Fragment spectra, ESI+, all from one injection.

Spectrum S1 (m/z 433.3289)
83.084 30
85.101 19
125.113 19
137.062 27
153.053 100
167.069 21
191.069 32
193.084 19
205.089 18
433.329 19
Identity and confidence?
Ion formula C27H45O4+; adduct and structure open. Retention time: 1469 s.
Possible structures for C27H44O4 [M+H]+ (probability): Cc1cc(O)cc2c1OC(C)(CCCC(C)CCCC(C)CCCC(C)C(=O)O)CC2 (0.14); other (0.86)
Fragment ions: 433.329 C27H45O4+ (precursor); 191.069 C11H11O3+; 167.069 C9H11O3+; 153.053 C8H9O3+; 85.101 C6H13+; 83.084 C6H11+

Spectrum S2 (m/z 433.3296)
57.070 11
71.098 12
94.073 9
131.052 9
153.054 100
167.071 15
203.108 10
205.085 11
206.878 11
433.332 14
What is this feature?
Ion formula C27H45O4+; adduct and structure open. Retention time: 1474 s.
Fragment ions: 433.332 C27H45O4+ (precursor); 205.085 C12H13O3+; 167.071 C9H11O3+; 153.054 C8H9O3+; 57.070 C4H9+

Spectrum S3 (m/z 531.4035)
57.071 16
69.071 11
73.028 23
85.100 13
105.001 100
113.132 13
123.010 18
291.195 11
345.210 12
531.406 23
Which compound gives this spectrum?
Level 3: C30H58O5S | [M+H]+ | CCCCCCCCCCCCOC(=O)CCSCCC(=O)OCCCCCCC(O)CCCCC or isomer The spectrum does not place double bonds or branches. Compound class: Organic acids and derivatives / Carboxylic acids and derivatives. Retention time: 1483 s.
Fragment ions: 531.406 C30H59O5S+ (precursor); 345.210 C18H33O4S+ (C12H26O lost); 291.195 C18H27O3+; 123.010 C3H7O3S+; 113.132 C8H17+; 105.001 C3H5O2S+; 73.028 C3H5O2+

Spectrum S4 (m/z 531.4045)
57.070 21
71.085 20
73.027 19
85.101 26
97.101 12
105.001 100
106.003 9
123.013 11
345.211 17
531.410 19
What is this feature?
[M+H]+ of C30H58O5S; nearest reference CCCCCCCCCCCCOC(=O)CCSCCC(=O)OCCCCCCC(O)CCCCC, or a close isomer. The spectrum does not place double bonds or branches. Belongs to Organic acids and derivatives > Carboxylic acids and derivatives. Retention time: 1484 s.
Fragment ions: 531.410 C30H59O5S+ (precursor); 345.211 C18H33O4S+ (C12H26O lost); 105.001 C3H5O2S+; 97.101 C7H13+; 85.101 C6H13+; 73.027 C3H5O2+; 71.085 C5H11+

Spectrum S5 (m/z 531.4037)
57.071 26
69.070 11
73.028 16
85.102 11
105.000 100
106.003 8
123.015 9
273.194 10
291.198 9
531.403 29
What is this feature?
C30H58O5S, [M+H]+: O=C(CCSCCC(=O)OCCCCCCC(O)CCCCC)OCCCCCCCCCCCC or an isomer (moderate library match). Chain, branch and double-bond positions are not determined. (Carboxylic acids and derivatives). Retention time: 1497 s.
Fragment ions: 531.403 C30H59O5S+ (precursor); 291.198 C15H31O3S+; 105.000 C3H5O2S+; 85.102 C6H13+; 73.028 C3H5O2+

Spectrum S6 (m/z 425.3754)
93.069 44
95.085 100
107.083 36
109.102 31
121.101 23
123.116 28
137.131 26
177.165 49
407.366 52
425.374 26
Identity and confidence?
Ion formula C30H49O+; adduct and structure open. Retention time: 1506 s.
Fragment ions: 425.374 C30H49O+ (precursor); 407.366 C30H47+ (H2O lost); 123.116 C9H15+; 121.101 C9H13+; 109.102 C8H13+; 95.085 C7H11+; 93.069 C7H9+

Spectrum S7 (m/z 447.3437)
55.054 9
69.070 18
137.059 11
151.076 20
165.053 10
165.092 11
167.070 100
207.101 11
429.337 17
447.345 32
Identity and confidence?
Ion formula C28H47O4+; adduct and structure open. Retention time: 1516 s.
Fragment ions: 447.345 C28H47O4+ (precursor); 429.337 C28H45O3+ (H2O lost); 207.101 C12H15O3+; 167.070 C9H11O3+; 165.092 C10H13O2+; 151.076 C9H11O2+; 137.059 C8H9O2+; 69.070 C5H9+; 55.054 C4H7+

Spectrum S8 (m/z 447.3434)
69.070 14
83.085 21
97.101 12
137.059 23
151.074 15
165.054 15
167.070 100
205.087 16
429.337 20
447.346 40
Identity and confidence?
Ion formula C28H47O4+; adduct and structure open. Retention time: 1517 s.
Fragment ions: 447.346 C28H47O4+ (precursor); 429.337 C28H45O3+ (H2O lost); 205.087 C12H13O3+; 167.070 C9H11O3+; 165.054 C9H9O3+; 137.059 C8H9O2+; 97.101 C7H13+; 83.085 C6H11+; 69.070 C5H9+

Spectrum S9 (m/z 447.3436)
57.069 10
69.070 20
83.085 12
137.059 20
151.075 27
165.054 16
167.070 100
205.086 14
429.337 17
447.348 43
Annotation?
Ion formula C28H47O4+; adduct and structure open. Retention time: 1517 s.
Fragment ions: 447.348 C28H47O4+ (precursor); 429.337 C28H45O3+ (H2O lost); 205.086 C12H13O3+; 167.070 C9H11O3+; 165.054 C9H9O3+; 151.075 C9H11O2+; 137.059 C8H9O2+; 83.085 C6H11+; 69.070 C5H9+; 57.069 C4H9+

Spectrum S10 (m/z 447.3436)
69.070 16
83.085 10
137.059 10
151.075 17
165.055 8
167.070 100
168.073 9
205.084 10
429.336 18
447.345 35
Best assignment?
Ion formula C28H47O4+; adduct and structure open. Retention time: 1518 s.
Fragment ions: 447.345 C28H47O4+ (precursor); 429.336 C28H45O3+ (H2O lost); 167.070 C9H11O3+; 165.055 C9H9O3+; 151.075 C9H11O2+; 137.059 C8H9O2+; 83.085 C6H11+; 69.070 C5H9+

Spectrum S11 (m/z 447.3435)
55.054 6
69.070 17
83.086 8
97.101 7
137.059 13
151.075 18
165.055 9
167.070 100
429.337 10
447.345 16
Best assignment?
Ion formula C28H47O4+; adduct and structure open. Retention time: 1519 s.
Fragment ions: 447.345 C28H47O4+ (precursor); 429.337 C28H45O3+ (H2O lost); 167.070 C9H11O3+; 165.055 C9H9O3+; 151.075 C9H11O2+; 137.059 C8H9O2+; 97.101 C7H13+; 83.086 C6H11+; 69.070 C5H9+; 55.054 C4H7+

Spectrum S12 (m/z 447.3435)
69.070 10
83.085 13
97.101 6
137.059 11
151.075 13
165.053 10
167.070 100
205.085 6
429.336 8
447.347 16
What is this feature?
Ion formula C28H47O4+; adduct and structure open. Retention time: 1520 s.
Fragment ions: 447.347 C28H47O4+ (precursor); 429.336 C28H45O3+ (H2O lost); 205.085 C12H13O3+; 167.070 C9H11O3+; 165.053 C9H9O3+; 151.075 C9H11O2+; 137.059 C8H9O2+; 97.101 C7H13+; 83.085 C6H11+; 69.070 C5H9+

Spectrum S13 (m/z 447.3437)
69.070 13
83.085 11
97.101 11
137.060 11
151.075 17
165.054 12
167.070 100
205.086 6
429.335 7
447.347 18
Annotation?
Ion formula C28H47O4+; adduct and structure open. Retention time: 1520 s.
Fragment ions: 447.347 C28H47O4+ (precursor); 429.335 C28H45O3+ (H2O lost); 205.086 C12H13O3+; 167.070 C9H11O3+; 165.054 C9H9O3+; 151.075 C9H11O2+; 137.060 C8H9O2+; 97.101 C7H13+; 83.085 C6H11+; 69.070 C5H9+

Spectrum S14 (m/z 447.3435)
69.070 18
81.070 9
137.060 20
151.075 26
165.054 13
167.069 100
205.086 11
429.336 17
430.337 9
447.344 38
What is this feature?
Ion formula C28H47O4+; adduct and structure open. Retention time: 1532 s.
Fragment ions: 447.344 C28H47O4+ (precursor); 429.336 C28H45O3+ (H2O lost); 205.086 C12H13O3+; 167.069 C9H11O3+; 165.054 C9H9O3+; 151.075 C9H11O2+; 137.060 C8H9O2+; 81.070 C6H9+; 69.070 C5H9+

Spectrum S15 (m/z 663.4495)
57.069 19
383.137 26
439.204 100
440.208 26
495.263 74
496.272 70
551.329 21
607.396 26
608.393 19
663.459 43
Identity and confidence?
Level 3: C42H63O4P | [M+H]+ | Tris(2,4-di-tert-butylphenyl)phosphate or isomer | CC(C)(C)c1ccc(OP(=O)(Oc2ccc(C(C)(C)C)cc2C(C)(C)C)Oc2ccc(C(C)(C)C)cc2C(C)(C)C)c(C(C)(C)C)c1. Class: Organic acids and derivatives > Organic phosphoric acids and derivatives. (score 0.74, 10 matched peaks). Retention time: 1533 s.
Fragment ions: 663.459 C42H64O4P+ (precursor); 551.329 C34H48O4P+ (C8H16 lost); 496.272 C30H41O4P+•; 495.263 C30H40O4P+ (C12H24 lost); 439.204 C26H32O4P+

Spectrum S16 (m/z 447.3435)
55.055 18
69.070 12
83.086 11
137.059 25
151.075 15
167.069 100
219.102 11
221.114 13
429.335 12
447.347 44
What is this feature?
Ion formula C28H47O4+; adduct and structure open. Retention time: 1533 s.
Fragment ions: 447.347 C28H47O4+ (precursor); 429.335 C28H45O3+ (H2O lost); 219.102 C13H15O3+; 167.069 C9H11O3+; 151.075 C9H11O2+; 137.059 C8H9O2+; 83.086 C6H11+; 69.070 C5H9+

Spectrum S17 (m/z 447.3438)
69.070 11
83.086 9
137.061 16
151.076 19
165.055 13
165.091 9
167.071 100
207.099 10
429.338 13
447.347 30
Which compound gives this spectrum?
Ion formula C28H47O4+; adduct and structure open. Retention time: 1533 s.
Fragment ions: 447.347 C28H47O4+ (precursor); 429.338 C28H45O3+ (H2O lost); 167.071 C9H11O3+; 165.091 C10H13O2+; 165.055 C9H9O3+; 151.076 C9H11O2+; 137.061 C8H9O2+; 83.086 C6H11+; 69.070 C5H9+

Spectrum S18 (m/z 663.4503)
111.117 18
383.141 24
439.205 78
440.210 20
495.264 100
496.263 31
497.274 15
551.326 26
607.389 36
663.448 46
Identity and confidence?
Formula C42H63O4P, ion [M+H]+. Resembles Tris(2,4-di-tert-butylphenyl)phosphate (CC(C)(C)c1ccc(OP(=O)(Oc2ccc(C(C)(C)C)cc2C(C)(C)C)Oc2ccc(C(C)(C)C)cc2C(C)(C)C)c(C(C)(C)C)c1) but not peak for peak; possibly an isomer. (Organic acids and derivatives > Organic phosphoric acids and derivatives). Retention time: 1535 s.
Fragment ions: 663.448 C42H64O4P+ (precursor); 607.389 C38H56O4P+ (C4H8 lost); 551.326 C34H48O4P+ (C8H16 lost); 495.264 C30H40O4P+ (C12H24 lost); 439.205 C26H32O4P+; 383.141 C22H24O4P+

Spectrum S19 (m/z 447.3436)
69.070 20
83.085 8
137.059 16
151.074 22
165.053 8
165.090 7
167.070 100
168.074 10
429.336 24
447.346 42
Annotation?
Ion formula C28H47O4+; adduct and structure open. Retention time: 1544 s.
Fragment ions: 447.346 C28H47O4+ (precursor); 429.336 C28H45O3+ (H2O lost); 167.070 C9H11O3+; 165.090 C10H13O2+; 165.053 C9H9O3+; 151.074 C9H11O2+; 137.059 C8H9O2+; 83.085 C6H11+; 69.070 C5H9+

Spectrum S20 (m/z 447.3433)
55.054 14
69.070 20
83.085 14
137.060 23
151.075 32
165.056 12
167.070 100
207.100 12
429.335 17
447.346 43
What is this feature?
Ion formula C28H47O4+; adduct and structure open. Retention time: 1544 s.
Fragment ions: 447.346 C28H47O4+ (precursor); 429.335 C28H45O3+ (H2O lost); 207.100 C12H15O3+; 167.070 C9H11O3+; 165.056 C9H9O3+; 151.075 C9H11O2+; 137.060 C8H9O2+; 83.085 C6H11+; 69.070 C5H9+; 55.054 C4H7+

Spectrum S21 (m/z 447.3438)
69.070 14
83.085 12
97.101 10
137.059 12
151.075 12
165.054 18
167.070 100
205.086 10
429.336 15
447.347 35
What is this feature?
Ion formula C28H47O4+; adduct and structure open. Retention time: 1545 s.
Fragment ions: 447.347 C28H47O4+ (precursor); 429.336 C28H45O3+ (H2O lost); 205.086 C12H13O3+; 167.070 C9H11O3+; 165.054 C9H9O3+; 151.075 C9H11O2+; 137.059 C8H9O2+; 97.101 C7H13+; 83.085 C6H11+; 69.070 C5H9+

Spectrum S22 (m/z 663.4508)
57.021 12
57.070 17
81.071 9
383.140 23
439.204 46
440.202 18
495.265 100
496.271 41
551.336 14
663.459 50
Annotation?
C42H63O4P, [M+H]+: Tris(2,4-di-tert-butylphenyl)phosphate or an isomer (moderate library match). CC(C)(C)c1ccc(OP(=O)(Oc2ccc(C(C)(C)C)cc2C(C)(C)C)Oc2ccc(C(C)(C)C)cc2C(C)(C)C)c(C(C)(C)C)c1. Belongs to Organic phosphoric acids and derivatives. Retention time: 1546 s.
Fragment ions: 663.459 C42H64O4P+ (precursor); 495.265 C30H40O4P+ (C12H24 lost); 439.204 C26H32O4P+; 383.140 C22H24O4P+

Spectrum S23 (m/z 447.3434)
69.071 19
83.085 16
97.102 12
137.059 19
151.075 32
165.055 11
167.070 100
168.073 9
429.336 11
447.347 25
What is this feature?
Ion formula C28H47O4+; adduct and structure open. Retention time: 1547 s.
Fragment ions: 447.347 C28H47O4+ (precursor); 429.336 C28H45O3+ (H2O lost); 167.070 C9H11O3+; 165.055 C9H9O3+; 151.075 C9H11O2+; 137.059 C8H9O2+; 97.102 C7H13+; 83.085 C6H11+; 69.071 C5H9+

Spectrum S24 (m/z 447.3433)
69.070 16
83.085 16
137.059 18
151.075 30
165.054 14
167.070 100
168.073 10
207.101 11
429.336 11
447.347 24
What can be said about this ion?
Ion formula C28H47O4+; adduct and structure open. Retention time: 1547 s.
Fragment ions: 447.347 C28H47O4+ (precursor); 429.336 C28H45O3+ (H2O lost); 207.101 C12H15O3+; 167.070 C9H11O3+; 165.054 C9H9O3+; 151.075 C9H11O2+; 137.059 C8H9O2+; 83.085 C6H11+; 69.070 C5H9+

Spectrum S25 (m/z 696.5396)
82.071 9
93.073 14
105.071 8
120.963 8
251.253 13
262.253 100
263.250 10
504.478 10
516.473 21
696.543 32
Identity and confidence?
C40H74NO8+; most likely C40H73NO8 as [M+H]+. No structure assigned. Likely class: Sphingolipids. Retention time: 1551 s.
Fragment ions: 696.543 C40H74NO8+ (precursor); 504.478 C33H62NO2+ (C7H12O6 lost); 262.253 C18H32N+

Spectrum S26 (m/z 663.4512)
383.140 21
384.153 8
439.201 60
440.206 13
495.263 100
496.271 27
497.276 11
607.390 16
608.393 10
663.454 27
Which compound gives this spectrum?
Formula C42H63O4P, ion [M+H]+. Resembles Tris(2,4-di-tert-butylphenyl)phosphate (CC(C)(C)c1ccc(OP(=O)(Oc2ccc(C(C)(C)C)cc2C(C)(C)C)Oc2ccc(C(C)(C)C)cc2C(C)(C)C)c(C(C)(C)C)c1) but not peak for peak; possibly an isomer. Compound class: Organic acids and derivatives > Organic phosphoric acids and derivatives. Retention time: 1561 s.
Fragment ions: 663.454 C42H64O4P+ (precursor); 608.393 C38H57O4P+•; 607.390 C38H56O4P+ (C4H8 lost); 496.271 C30H41O4P+•; 495.263 C30H40O4P+ (C12H24 lost); 439.201 C26H32O4P+; 383.140 C22H24O4P+

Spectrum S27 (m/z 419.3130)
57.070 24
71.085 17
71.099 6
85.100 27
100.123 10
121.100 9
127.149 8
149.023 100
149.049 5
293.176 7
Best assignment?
C26H43O4+; most likely C26H42O4 as [M+H]+. No structure assigned. Likely class: Benzene and substituted derivatives. Retention time: 1567 s.
Possible structures for C26H42O4 [M+H]+ (probability): Diisononyl phthalate, CC(C)CCCCCCOC(=O)c1ccccc1C(=O)OCCCCCCC(C)C (0.20); Bis(3,5,5-trimethylhexyl) phthalate, CC(CCOC(=O)c1ccccc1C(=O)OCCC(C)CC(C)(C)C)CC(C)(C)C (0.08); bis(7-methyloctan-2-yl) benzene-1,3-dicarboxylate, CC(C)CCCCC(C)OC(=O)c1cccc(C(=O)OC(C)CCCCC(C)C)c1 (0.07); bis(3,5,5-trimethylhexyl) benzene-1,4-dicarboxylate, CC(CCOC(=O)c1ccc(C(=O)OCCC(C)CC(C)(C)C)cc1)CC(C)(C)C (0.04); Di(2,6-dimethyl-4-heptyl) phthalate, CC(C)CC(CC(C)C)OC(=O)c1ccccc1C(=O)OC(CC(C)C)CC(C)C (0.03); other (0.58)
Fragment ions: 293.176 C17H25O4+ (C9H18 lost); 149.023 C8H5O3+; 121.100 C9H13+; 85.100 C6H13+; 71.085 C5H11+; 57.070 C4H9+

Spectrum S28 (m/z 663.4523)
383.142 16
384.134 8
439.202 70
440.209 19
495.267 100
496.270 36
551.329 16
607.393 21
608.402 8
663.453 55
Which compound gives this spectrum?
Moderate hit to Tris(2,4-di-tert-butylphenyl)phosphate, CC(C)(C)c1ccc(OP(=O)(Oc2ccc(C(C)(C)C)cc2C(C)(C)C)Oc2ccc(C(C)(C)C)cc2C(C)(C)C)c(C(C)(C)C)c1; C42H63O4P as [M+H]+. The formula is firmer than the structure. (Organic acids and derivatives / Organic phosphoric acids and derivatives). Retention time: 1572 s.
Fragment ions: 663.453 C42H64O4P+ (precursor); 607.393 C38H56O4P+ (C4H8 lost); 551.329 C34H48O4P+ (C8H16 lost); 495.267 C30H40O4P+ (C12H24 lost); 439.202 C26H32O4P+; 383.142 C22H24O4P+

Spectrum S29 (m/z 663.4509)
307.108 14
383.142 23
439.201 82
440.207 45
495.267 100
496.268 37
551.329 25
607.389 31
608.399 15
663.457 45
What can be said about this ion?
Level 3: C42H63O4P | [M+H]+ | Tris(2,4-di-tert-butylphenyl)phosphate or isomer | CC(C)(C)c1ccc(OP(=O)(Oc2ccc(C(C)(C)C)cc2C(C)(C)C)Oc2ccc(C(C)(C)C)cc2C(C)(C)C)c(C(C)(C)C)c1. Class: Organic phosphoric acids and derivatives. Retention time: 1573 s.
Fragment ions: 663.457 C42H64O4P+ (precursor); 608.399 C38H57O4P+•; 607.389 C38H56O4P+ (C4H8 lost); 551.329 C34H48O4P+ (C8H16 lost); 495.267 C30H40O4P+ (C12H24 lost); 440.207 C26H33O4P+•; 439.201 C26H32O4P+; 383.142 C22H24O4P+

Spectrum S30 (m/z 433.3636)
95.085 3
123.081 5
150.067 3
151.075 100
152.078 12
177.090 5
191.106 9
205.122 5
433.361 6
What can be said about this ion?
C28H49O3+; most likely C28H48O3 as [M+H]+. No structure assigned. Likely class: Prenol lipids. Retention time: 1580 s.
Possible structures for C28H48O3 [M+H]+ (probability): 13'-Hydroxy-gamma-tocopherol, Cc1c(O)cc2c(c1C)OC(C)(CCCC(C)CCCC(C)CCCC(C)CO)CC2 (0.30); Cc1cc(O)c(C)c2c1OC(C)(CCCC(C)CCCC(C)CCCC(C)CO)CC2 (in silico) (0.04); other (0.66)
Fragment ions: 205.122 C13H17O2+; 191.106 C12H15O2+; 177.090 C11H13O2+; 151.075 C9H11O2+; 123.081 C8H11O+

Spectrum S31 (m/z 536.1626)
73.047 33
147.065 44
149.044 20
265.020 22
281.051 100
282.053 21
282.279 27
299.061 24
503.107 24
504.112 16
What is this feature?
Unknown. Retention time: 1582 s.

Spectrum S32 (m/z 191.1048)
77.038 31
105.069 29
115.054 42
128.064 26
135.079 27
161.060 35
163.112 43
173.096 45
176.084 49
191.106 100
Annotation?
Best ion formula, uncertain: C12H15O2+. Retention time: 1582 s.
Fragment ions: 191.106 C12H15O2+ (precursor); 176.084 C11H12O2+•; 173.096 C12H13O+ (H2O lost); 163.112 C11H15O+ (CO lost); 161.060 C10H9O2+ (C2H6 lost); 135.079 C9H11O+ (C3H4O lost); 115.054 C9H7+ (C3H8O2 lost); 105.069 C8H9+ (C4H6O2 lost); 77.038 C6H5+ (C6H10O2 lost)

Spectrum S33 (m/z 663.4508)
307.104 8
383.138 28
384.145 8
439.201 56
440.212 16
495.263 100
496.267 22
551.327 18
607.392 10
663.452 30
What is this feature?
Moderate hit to Tris(2,4-di-tert-butylphenyl)phosphate, CC(C)(C)c1ccc(OP(=O)(Oc2ccc(C(C)(C)C)cc2C(C)(C)C)Oc2ccc(C(C)(C)C)cc2C(C)(C)C)c(C(C)(C)C)c1; C42H63O4P as [M+H]+. The formula is firmer than the structure. Belongs to Organic acids and derivatives / Organic phosphoric acids and derivatives. Retention time: 1585 s.
Fragment ions: 663.452 C42H64O4P+ (precursor); 607.392 C38H56O4P+ (C4H8 lost); 551.327 C34H48O4P+ (C8H16 lost); 495.263 C30H40O4P+ (C12H24 lost); 440.212 C26H33O4P+•; 439.201 C26H32O4P+; 383.138 C22H24O4P+

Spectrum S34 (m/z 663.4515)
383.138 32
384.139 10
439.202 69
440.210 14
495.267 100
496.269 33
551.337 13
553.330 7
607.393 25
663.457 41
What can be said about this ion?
Level 3: C42H63O4P | [M+H]+ | Tris(2,4-di-tert-butylphenyl)phosphate or isomer | CC(C)(C)c1ccc(OP(=O)(Oc2ccc(C(C)(C)C)cc2C(C)(C)C)Oc2ccc(C(C)(C)C)cc2C(C)(C)C)c(C(C)(C)C)c1. Class: Organic acids and derivatives > Organic phosphoric acids and derivatives. Retention time: 1586 s.
Fragment ions: 663.457 C42H64O4P+ (precursor); 607.393 C38H56O4P+ (C4H8 lost); 495.267 C30H40O4P+ (C12H24 lost); 440.210 C26H33O4P+•; 439.202 C26H32O4P+; 383.138 C22H24O4P+

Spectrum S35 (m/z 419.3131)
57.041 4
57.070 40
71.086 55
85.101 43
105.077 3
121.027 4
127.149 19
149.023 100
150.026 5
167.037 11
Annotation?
Formula C26H42O4 ([M+H]+), rings plus double bonds: 6. No structure assigned. Retention time: 1588 s.
Fragment ions: 149.023 C8H5O3+; 127.149 C9H19+; 85.101 C6H13+; 71.086 C5H11+; 57.070 C4H9+

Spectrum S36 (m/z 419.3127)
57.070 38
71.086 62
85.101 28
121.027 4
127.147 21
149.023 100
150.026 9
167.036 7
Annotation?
[M+H]+, C26H42O4, CC(C)CCCCCCOC(=O)c1ccccc1C(=O)OCCCCCCC(C)C, Diisononyl phthalate [level 2] Isomers are not excluded. (Benzene and substituted derivatives). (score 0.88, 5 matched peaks). Retention time: 1594 s.
Fragment ions: 149.023 C8H5O3+; 121.027 C7H5O2+; 85.101 C6H13+; 71.086 C5H11+; 57.070 C4H9+

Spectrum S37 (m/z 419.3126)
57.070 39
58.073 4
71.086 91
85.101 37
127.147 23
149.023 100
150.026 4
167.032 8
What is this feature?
Ion C26H43O4+; neutral C26H42O4, RDBE 6; structure open. Retention time: 1596 s.
Fragment ions: 149.023 C8H5O3+; 127.147 C9H19+; 85.101 C6H13+; 71.086 C5H11+; 57.070 C4H9+

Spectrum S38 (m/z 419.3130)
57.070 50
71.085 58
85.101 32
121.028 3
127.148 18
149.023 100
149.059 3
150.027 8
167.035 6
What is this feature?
C26H42O4, seen as [M+H]+. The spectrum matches Diisononyl phthalate, O(CCCCCCC(C)C)C(=O)c1ccccc1C(=O)OCCCCCCC(C)C (MSI level 2). Regioisomers cannot be ruled out by MS2. (Benzene and substituted derivatives). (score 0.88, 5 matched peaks). Retention time: 1596 s.
Fragment ions: 149.023 C8H5O3+; 121.028 C7H5O2+; 85.101 C6H13+; 71.085 C5H11+; 57.070 C4H9+

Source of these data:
Organism: Nepenthes x ventrata
Mass spectrometer: Bruker Daltonics maXis series
Material: leaf blade
Treatment: untreated (no prey)
Time: 72 h
Extract: polar (methanol buffer)
Method: diluted 1:10 injection, positive mode
Study: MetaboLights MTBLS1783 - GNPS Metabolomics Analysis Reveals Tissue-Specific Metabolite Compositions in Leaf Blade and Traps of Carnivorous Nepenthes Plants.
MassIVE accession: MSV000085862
